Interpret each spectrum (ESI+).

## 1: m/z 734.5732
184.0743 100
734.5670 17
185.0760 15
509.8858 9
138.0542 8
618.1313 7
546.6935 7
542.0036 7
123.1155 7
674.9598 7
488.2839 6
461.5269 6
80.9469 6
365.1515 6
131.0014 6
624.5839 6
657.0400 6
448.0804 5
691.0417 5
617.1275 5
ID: Level 3: PC 32:0 | C40H80NO8P | [M+H]+. Observed at 6.4 min.

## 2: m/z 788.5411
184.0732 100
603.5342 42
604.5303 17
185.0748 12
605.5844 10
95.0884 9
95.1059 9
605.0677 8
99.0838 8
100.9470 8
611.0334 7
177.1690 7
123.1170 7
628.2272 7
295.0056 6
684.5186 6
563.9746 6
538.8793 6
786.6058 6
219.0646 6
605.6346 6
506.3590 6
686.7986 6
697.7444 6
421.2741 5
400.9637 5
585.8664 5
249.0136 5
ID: PS 36:2, C42H78NO10P, [M+H]+; phosphatidylserine by its class-specific fragments. Sum composition; the individual chains are not resolved. Observed at 6.6 min.

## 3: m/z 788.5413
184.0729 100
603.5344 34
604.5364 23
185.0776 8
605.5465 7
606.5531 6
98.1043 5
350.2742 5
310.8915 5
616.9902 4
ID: Lipid: PS 36:2 (C42H78NO10P, [M+H]+). Sum composition; the individual chains are not resolved. Observed at 6.7 min.

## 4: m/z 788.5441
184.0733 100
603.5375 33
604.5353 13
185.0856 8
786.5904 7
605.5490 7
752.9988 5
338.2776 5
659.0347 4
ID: Assigned ions: 605.5490 C39H73O4+, 603.5375 C39H71O4+. [M+H]+ of PS 36:2, C42H78NO10P (rule-based lipid annotation). Observed at 6.9 min.

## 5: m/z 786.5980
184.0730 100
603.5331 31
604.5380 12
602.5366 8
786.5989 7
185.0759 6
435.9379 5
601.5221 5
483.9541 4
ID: [M+H]+ of PC 36:2, C44H84NO8P (rule-based lipid annotation). Observed at 6.9 min.

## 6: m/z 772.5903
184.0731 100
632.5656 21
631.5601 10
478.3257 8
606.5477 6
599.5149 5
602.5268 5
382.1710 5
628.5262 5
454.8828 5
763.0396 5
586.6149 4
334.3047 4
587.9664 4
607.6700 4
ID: [M+H]+ of PE 38:2, C43H82NO8P. Observed at 8.2 min.

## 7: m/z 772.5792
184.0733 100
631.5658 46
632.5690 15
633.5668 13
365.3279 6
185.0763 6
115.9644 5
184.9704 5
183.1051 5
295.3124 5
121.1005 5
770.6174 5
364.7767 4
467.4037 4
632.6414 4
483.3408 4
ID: Fragment formulas: 631.5658 C41H75O4+, 184.0733 C5H15NO4P+, 121.1005 C9H13+. Ion formula C43H83NO8P+; adduct and structure open. Likely class: Glycerophospholipids. Observed at 8.3 min.

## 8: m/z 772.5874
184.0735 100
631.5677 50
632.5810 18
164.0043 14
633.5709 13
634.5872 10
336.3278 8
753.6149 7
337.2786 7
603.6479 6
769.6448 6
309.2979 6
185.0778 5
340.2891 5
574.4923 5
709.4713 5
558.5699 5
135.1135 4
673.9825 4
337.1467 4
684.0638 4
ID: Fragment formulas: 631.5677 C41H75O4+, 336.3278 C22H42NO+, 184.0735 C5H15NO4P+. Ion formula C43H83NO8P+; adduct and structure open. Likely class: Glycerophospholipids. Observed at 8.4 min.

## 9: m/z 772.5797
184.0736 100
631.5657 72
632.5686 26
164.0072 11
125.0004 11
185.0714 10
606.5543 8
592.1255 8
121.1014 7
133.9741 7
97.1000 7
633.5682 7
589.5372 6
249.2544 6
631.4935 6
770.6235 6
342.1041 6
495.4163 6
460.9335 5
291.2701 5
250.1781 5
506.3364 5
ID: Ion formula C43H83NO8P+; adduct and structure open. Likely class: Glycerophospholipids. Observed at 8.5 min.

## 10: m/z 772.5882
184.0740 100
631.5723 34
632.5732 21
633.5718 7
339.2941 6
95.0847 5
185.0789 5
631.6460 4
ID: Ion formula C43H83NO8P+; adduct and structure open. Likely class: Glycerophospholipids. Observed at 8.7 min.

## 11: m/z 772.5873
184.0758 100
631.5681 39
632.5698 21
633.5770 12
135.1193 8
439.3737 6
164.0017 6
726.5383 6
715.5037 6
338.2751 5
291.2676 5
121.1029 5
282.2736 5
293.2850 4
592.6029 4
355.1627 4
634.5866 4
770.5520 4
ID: Ion formula C43H83NO8P+; adduct and structure open. Likely class: Glycerophospholipids. Observed at 8.7 min.

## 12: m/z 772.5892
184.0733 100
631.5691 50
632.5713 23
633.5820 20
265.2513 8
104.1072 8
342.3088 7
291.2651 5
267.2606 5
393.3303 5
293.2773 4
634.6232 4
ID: Main product ions: 633.5820 C41H77O4+, 631.5691 C41H75O4+, 184.0733 C5H15NO4P+. Ion formula C43H83NO8P+; adduct and structure open. Likely class: Glycerophospholipids. Observed at 8.7 min.

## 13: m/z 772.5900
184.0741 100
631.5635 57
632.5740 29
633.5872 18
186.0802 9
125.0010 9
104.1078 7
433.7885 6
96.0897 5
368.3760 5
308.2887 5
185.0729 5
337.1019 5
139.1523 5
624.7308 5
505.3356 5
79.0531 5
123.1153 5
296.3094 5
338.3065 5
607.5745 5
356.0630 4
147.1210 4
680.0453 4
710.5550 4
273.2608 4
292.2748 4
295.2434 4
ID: Ion formula C43H83NO8P+; adduct and structure open. Likely class: Glycerophospholipids. Observed at 8.8 min.

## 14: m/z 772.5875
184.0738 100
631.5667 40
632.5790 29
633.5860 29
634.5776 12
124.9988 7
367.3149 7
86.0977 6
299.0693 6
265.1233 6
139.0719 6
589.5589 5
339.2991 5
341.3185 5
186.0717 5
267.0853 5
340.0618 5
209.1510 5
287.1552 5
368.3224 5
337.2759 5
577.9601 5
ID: Assigned ions: 634.5776 C40H76NO4+, 631.5667 C41H75O4+, 184.0738 C5H15NO4P+, 124.9988 C2H6O4P+. Ion formula C43H83NO8P+; adduct and structure open. Observed at 9.5 min.

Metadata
Instrument: maXis
Run details: run type: blank; method: positive ESI, C18 RP-UPLC, maXis Impact, methanol blank
Keywords: breast milk, GNPS, SEED CMI
MassIVE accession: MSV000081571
